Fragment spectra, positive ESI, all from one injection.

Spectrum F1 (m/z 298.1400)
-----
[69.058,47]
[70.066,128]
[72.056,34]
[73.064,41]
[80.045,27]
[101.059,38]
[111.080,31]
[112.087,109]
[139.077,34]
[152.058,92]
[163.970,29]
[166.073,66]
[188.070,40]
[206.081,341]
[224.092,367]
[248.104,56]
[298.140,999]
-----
The ion is C13H20N3O5+. Eluted at 0.4 min.
Peaks:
  70.066 C4H8N+
  73.064 C4H9O+
  101.059 C5H9O2+
  111.080 C7H11O+
  112.087 C5H10N3+
  152.058 C7H8N2O2+•
  166.073 C8H10N2O2+•
  206.081 C11H12NO3+ loss of C2H8N2O2
  224.092 C11H14NO4+ loss of C2H6N2O
  248.104 C12H14N3O3+ loss of CH6O2
  298.140 C13H20N3O5+ precursor

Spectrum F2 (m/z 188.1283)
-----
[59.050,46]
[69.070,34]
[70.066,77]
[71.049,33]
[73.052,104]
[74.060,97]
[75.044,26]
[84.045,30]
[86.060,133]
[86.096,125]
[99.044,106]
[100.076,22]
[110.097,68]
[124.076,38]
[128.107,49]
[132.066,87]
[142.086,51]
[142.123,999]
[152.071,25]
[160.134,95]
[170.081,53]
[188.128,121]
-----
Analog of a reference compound (CCC(=O)NC(C(=O)O)C(C)C); mass difference +14.0157, +CH2. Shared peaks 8, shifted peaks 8. So [M+H]+ of C9H17NO3. The formula is firmer than the structure. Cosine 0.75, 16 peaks. Eluted at 0.4 min.
Peaks:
  69.070 C5H9+
  70.066 C4H8N+
  71.049 C4H7O+
  74.060 C3H8NO+
  84.045 C4H6NO+
  86.060 C4H8NO+
  86.096 C5H12N+
  99.044 C5H7O2+ loss of C4H11NO
  100.076 C5H10NO+ loss of C4H8O2
  124.076 C7H10NO+ loss of C2H8O2
  128.107 C7H14NO+ loss of C2H4O2
  132.066 C5H10NO3+ loss of C4H8
  142.086 C7H12NO2+ loss of C2H6O
  142.123 C8H16NO+ loss of CH2O2
  160.134 C8H18NO2+ loss of CO
  188.128 C9H18NO3+ precursor

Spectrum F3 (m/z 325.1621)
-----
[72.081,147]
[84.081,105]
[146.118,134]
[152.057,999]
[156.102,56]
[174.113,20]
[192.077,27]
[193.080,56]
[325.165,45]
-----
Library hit: Valacyclovir; C13H20N6O4; [M+H]+; c12ncn(COCCOC(=O)C(N)C(C)C)c1[nH]c(=N)nc2O. Class: Organic acids and derivatives / Carboxylic acids and derivatives. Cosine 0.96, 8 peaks. Eluted at 0.5 min.
Peaks:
  72.081 C4H10N+ valine immonium
  84.081 C5H10N+
  146.118 C7H16NO2+
  152.057 C5H6N5O+
  156.102 C8H14NO2+
  174.113 C8H16NO3+
  325.165 C13H21N6O4+ precursor

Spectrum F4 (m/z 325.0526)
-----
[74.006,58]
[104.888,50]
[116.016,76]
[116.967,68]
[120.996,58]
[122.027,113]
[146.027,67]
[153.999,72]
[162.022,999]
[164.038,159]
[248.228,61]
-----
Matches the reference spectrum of N,N'-Diacetyl-L-cystine. Formula C10H16N2O6S2, ion [M+H]+, structure O=C(C)NC(CSSCC(NC(C)=O)C(=O)O)C(=O)O. (Organic acids and derivatives / Carboxylic acids and derivatives). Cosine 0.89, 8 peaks. Eluted at 0.6 min.
Peaks:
  74.006 C2H4NS+
  116.016 C4H6NOS+
  120.996 C3H5O3S+
  122.027 C3H8NO2S+
  146.027 C5H8NO2S+
  153.999 C3H8NO2S2+
  162.022 C5H8NO3S+
  164.038 C5H10NO3S+

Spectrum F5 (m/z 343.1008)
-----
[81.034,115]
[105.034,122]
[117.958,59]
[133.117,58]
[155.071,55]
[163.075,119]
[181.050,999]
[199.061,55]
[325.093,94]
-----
Unassigned. Eluted at 1.6 min.

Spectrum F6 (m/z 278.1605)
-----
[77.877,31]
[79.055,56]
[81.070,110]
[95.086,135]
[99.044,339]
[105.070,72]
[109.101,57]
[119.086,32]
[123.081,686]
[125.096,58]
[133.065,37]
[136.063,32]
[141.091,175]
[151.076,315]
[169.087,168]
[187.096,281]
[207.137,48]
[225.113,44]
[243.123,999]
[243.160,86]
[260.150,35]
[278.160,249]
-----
Ion C12H24NO6+, likely [M+NH4]+ of C12H20O6; structure open. Eluted at 2.3 min.
Peaks:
  79.055 C6H7+
  81.070 C6H9+
  95.086 C7H11+
  99.044 C5H7O2+
  105.070 C8H9+
  109.101 C8H13+
  123.081 C8H11O+
  125.096 C8H13O+
  141.091 C8H13O2+
  151.076 C9H11O2+
  169.087 C9H13O3+
  187.096 C9H15O4+ loss of C3H9NO2
  225.113 C12H17O4+ loss of 2 H2O + NH3
  243.123 C12H19O5+ loss of H2O + NH3
  278.160 C12H24NO6+ precursor

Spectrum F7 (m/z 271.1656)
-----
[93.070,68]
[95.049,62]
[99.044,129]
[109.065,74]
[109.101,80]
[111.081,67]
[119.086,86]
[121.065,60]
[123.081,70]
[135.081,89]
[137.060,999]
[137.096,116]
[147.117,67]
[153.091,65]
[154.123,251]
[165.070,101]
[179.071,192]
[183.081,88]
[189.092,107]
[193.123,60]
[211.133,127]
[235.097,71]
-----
The ion is C13H23N2O4+. Another ion of the same compound would help confirm this. Eluted at 2.4 min.
Peaks:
  93.070 C7H9+
  95.049 C6H7O+
  99.044 C5H7O2+
  109.065 C7H9O+
  109.101 C8H13+
  111.081 C7H11O+
  119.086 C9H11+
  121.065 C8H9O+
  123.081 C8H11O+
  135.081 C9H11O+
  137.060 C8H9O2+
  137.096 C9H13O+
  147.117 C11H15+
  153.091 C9H13O2+
  154.123 C9H16NO+
  179.071 C10H11O3+ loss of C3H12N2O
  189.092 C12H13O2+ loss of CH10N2O2
  193.123 C12H17O2+ loss of CH6N2O2
  211.133 C12H19O3+ loss of CH4N2O

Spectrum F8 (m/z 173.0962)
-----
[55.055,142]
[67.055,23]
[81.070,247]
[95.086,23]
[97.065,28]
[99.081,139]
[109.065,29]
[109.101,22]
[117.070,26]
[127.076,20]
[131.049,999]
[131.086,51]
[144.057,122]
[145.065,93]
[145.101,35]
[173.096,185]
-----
Tentative composition C12H13O+. Eluted at 2.5 min.
Peaks:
  55.055 C4H7+
  81.070 C6H9+ loss of C6H4O
  131.049 C9H7O+ loss of C3H6
  131.086 C10H11+ loss of C2H2O
  144.057 C10H8O+•
  145.065 C10H9O+ loss of C2H4
  173.096 C12H13O+ precursor

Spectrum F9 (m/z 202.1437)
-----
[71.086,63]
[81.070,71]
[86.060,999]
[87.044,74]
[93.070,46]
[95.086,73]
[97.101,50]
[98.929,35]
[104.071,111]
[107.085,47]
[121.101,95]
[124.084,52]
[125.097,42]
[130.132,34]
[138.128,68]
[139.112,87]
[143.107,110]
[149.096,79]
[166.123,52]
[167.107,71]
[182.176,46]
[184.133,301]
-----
Level 3: related to the [M+H]+ ion of Val-C6:0, CCCCCC(=O)NC(C(=O)O)C(C)C, with -CH2 (-14.0157 Da). 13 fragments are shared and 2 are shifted. Formula C10H19NO3, [M+H]+. Likely change: one CH2 fewer (demethylated form or lower homolog). The scaffold is a hypothesis. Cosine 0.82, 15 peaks. Eluted at 2.9 min.
Peaks:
  81.070 C6H9+
  86.060 C4H8NO+
  87.044 C4H7O2+
  93.070 C7H9+
  95.086 C7H11+
  97.101 C7H13+
  104.071 C4H10NO2+ loss of C6H10O
  107.085 C8H11+ loss of C2H9NO3
  121.101 C9H13+ loss of CH7NO3
  125.097 C8H13O+ loss of C2H7NO2
  138.128 C9H16N+ loss of CH2O2 + H2O
  139.112 C9H15O+ loss of CH5NO2
  149.096 C10H13O+ loss of 2 H2O + NH3
  166.123 C10H16NO+ loss of 2 H2O
  167.107 C10H15O2+ loss of H2O + NH3
  184.133 C10H18NO2+ loss of H2O

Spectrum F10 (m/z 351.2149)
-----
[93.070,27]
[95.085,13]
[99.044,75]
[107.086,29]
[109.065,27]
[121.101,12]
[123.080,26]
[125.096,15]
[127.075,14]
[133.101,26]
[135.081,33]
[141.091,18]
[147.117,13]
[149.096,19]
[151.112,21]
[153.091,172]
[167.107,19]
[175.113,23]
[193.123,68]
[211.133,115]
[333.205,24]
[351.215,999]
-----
Tentative composition C18H32NaO5+. Another ion of the same compound would help confirm this. Eluted at 3.5 min.
Peaks:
  93.070 C7H9+
  95.085 C7H11+
  99.044 C5H7O2+
  107.086 C8H11+
  109.065 C7H9O+
  121.101 C9H13+
  123.080 C8H11O+
  125.096 C8H13O+
  127.075 C7H11O2+
  133.101 C10H13+
  135.081 C9H11O+
  141.091 C8H13O2+
  147.117 C11H15+
  149.096 C10H13O+
  151.112 C10H15O+
  153.091 C9H13O2+
  167.107 C10H15O2+
  175.113 C12H15O+
  193.123 C12H17O2+
  211.133 C12H19O3+
  333.205 C18H30NaO4+ loss of H2O
  351.215 C18H32NaO5+ precursor

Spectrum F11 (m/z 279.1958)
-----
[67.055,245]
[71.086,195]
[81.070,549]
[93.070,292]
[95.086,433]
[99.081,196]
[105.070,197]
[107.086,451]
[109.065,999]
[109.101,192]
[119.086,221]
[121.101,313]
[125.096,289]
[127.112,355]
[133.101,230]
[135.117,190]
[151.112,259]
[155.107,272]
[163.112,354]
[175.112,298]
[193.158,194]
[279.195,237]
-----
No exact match. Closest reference: FA 18:3;O2 ([M+H-H2O]+ 293.2111), shifted by -14.0157 (-CH2). 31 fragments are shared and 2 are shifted. That gives C17H27O3+. The formula is firmer than the structure. Eluted at 4.6 min.
Peaks:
  67.055 C5H7+
  81.070 C6H9+
  93.070 C7H9+
  95.086 C7H11+
  105.070 C8H9+
  107.086 C8H11+
  109.065 C7H9O+
  109.101 C8H13+
  119.086 C9H11+
  121.101 C9H13+
  125.096 C8H13O+
  133.101 C10H13+
  135.117 C10H15+
  151.112 C10H15O+
  163.112 C11H15O+
  279.195 C17H27O3+ precursor

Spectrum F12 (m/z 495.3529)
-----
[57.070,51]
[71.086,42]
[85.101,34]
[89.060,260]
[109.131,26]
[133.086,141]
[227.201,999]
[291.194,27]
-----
Tentative composition C25H51O9+. Eluted at 5.3 min.
Peaks:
  57.070 C4H9+
  71.086 C5H11+
  89.060 C4H9O2+
  133.086 C6H13O3+
  227.201 C14H27O2+

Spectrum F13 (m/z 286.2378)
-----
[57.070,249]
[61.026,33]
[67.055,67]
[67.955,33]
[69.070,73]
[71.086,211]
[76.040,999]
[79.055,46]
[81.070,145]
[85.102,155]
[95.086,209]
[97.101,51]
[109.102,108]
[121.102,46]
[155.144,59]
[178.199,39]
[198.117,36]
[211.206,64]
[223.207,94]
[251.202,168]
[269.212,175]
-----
The ion is C16H32NO3+. Likely class: Carboxylic acids and derivatives. Eluted at 5.5 min.
Peaks:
  57.070 C4H9+
  67.055 C5H7+
  69.070 C5H9+
  71.086 C5H11+
  76.040 C2H6NO2+
  79.055 C6H7+
  81.070 C6H9+
  85.102 C6H13+
  95.086 C7H11+
  97.101 C7H13+
  109.102 C8H13+
  121.102 C9H13+
  155.144 C10H19O+
  211.206 C14H27O+ loss of C2H5NO2
  223.207 C15H27O+ loss of CH5NO2
  251.202 C16H27O2+ loss of H2O + NH3
  269.212 C16H29O3+ loss of NH3

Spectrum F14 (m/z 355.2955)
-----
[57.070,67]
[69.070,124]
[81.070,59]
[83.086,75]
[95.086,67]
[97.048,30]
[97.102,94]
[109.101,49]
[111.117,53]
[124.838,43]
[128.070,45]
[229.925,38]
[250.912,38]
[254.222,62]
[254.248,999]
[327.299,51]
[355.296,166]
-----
Ion C20H39N2O3+, likely [M+H]+ of C20H38N2O3; structure open. Eluted at 5.6 min.
Peaks:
  57.070 C4H9+
  69.070 C5H9+
  81.070 C6H9+
  83.086 C6H11+
  95.086 C7H11+
  97.102 C7H13+
  109.101 C8H13+
  111.117 C8H15+
  128.070 C6H10NO2+
  254.248 C16H32NO+
  355.296 C20H39N2O3+ precursor

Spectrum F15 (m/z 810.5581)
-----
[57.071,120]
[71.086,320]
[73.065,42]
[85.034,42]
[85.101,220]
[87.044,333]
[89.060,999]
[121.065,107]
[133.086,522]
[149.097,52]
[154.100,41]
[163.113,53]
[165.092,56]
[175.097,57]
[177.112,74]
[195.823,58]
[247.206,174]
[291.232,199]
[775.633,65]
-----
Ion C41H80NO14+, likely [M+NH4]+ of C41H76O14; structure open. Likely class: Phenol ethers. Eluted at 5.6 min.
Peaks:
  57.071 C4H9+
  71.086 C5H11+
  73.065 C4H9O+
  85.101 C6H13+
  87.044 C4H7O2+
  89.060 C4H9O2+
  121.065 C8H9O+
  133.086 C6H13O3+
  149.097 C10H13O+
  163.113 C11H15O+
  165.092 C10H13O2+
  175.097 C8H15O4+
  177.112 C8H17O4+
  247.206 C17H27O+
  291.232 C19H31O2+
Ranked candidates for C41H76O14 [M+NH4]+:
  CCCCCCCCCc1ccc(OCCOCCOCCOCCOCCOCCOCCOCCOCCOCCOCCOCCOCCO)cc1, p=0.46
  CCCCCCC(C)(C)c1ccc(OCCOCCOCCOCCOCCOCCOCCOCCOCCOCCOCCOCCOCCO)cc1, p=0.07
  CCC(C)CCC(CC)c1ccc(OCCOCCOCCOCCOCCOCCOCCOCCOCCOCCOCCOCCOCCO)cc1, p=0.05
  CCCCCC(C)(CC)c1ccc(OCCOCCOCCOCCOCCOCCOCCOCCOCCOCCOCCOCCOCCO)cc1, p=0.04
  not listed, p=0.38

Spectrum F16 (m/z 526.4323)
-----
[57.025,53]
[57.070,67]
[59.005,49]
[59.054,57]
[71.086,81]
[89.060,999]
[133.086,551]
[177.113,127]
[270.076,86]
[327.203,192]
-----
Ion C27H60NO8+, likely [M+NH4]+ of C27H56O8; structure open. Likely class: Organooxygen compounds. Eluted at 6.1 min.
Peaks:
  57.070 C4H9+
  71.086 C5H11+
  327.203 C14H31O8+
Ranked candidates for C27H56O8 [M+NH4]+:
  CCCCCCCCCCCCCOCCOCCOCCOCCOCCOCCOCCO, p=0.19
  CCCCCCCCCCCC(C)OCCOCCOCCOCCOCCOCCOCCO (in silico), p=0.10
  not listed, p=0.71

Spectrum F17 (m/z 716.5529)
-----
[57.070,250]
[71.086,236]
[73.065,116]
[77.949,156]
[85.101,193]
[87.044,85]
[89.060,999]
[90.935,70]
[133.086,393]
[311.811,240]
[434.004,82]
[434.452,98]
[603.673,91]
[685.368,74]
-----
Ion C36H78NO12+, likely [M+NH4]+ of C36H74O12; structure open. Likely class: Organooxygen compounds. Eluted at 6.4 min.
Peaks:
  57.070 C4H9+
  71.086 C5H11+
  73.065 C4H9O+
  85.101 C6H13+
  87.044 C4H7O2+
  89.060 C4H9O2+
  133.086 C6H13O3+
Ranked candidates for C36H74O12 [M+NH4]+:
  CCCCCCCCCCCCCCOCCOCCOCCOCCOCCOCCOCCOCCOCCOCCOCCO, p=0.50
  not listed, p=0.50

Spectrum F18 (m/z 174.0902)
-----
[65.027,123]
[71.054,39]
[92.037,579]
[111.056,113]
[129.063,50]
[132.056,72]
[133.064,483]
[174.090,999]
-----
Unassigned. Eluted at 8.8 min.

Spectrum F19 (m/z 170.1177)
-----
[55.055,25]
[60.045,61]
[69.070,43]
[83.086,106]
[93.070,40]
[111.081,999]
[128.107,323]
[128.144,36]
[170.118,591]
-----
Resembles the [M+H]+ spectrum of Bemegride (CCC1(C)CC(=O)NC(=O)C1, m/z 156.1019); the precursor differs by +CH2. (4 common, 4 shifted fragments) That gives C9H15NO2 ([M+H]+). The formula is firmer than the structure. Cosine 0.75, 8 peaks. Eluted at 10.2 min.
Peaks:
  55.055 C4H7+
  69.070 C5H9+
  83.086 C6H11+ loss of C3H5NO2
  93.070 C7H9+ loss of C2H7NO2
  111.081 C7H11O+ loss of C2H5NO
  128.107 C7H14NO+ loss of C2H2O
  170.118 C9H16NO2+ precursor

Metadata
Organism or sample type: Homo sapiens
Mass spectrometer: Q Exactive
Sample metadata: material: skin swab
Project: Pharm vs Control Skin study
Tags: Skin, Metabolomics, Drugs
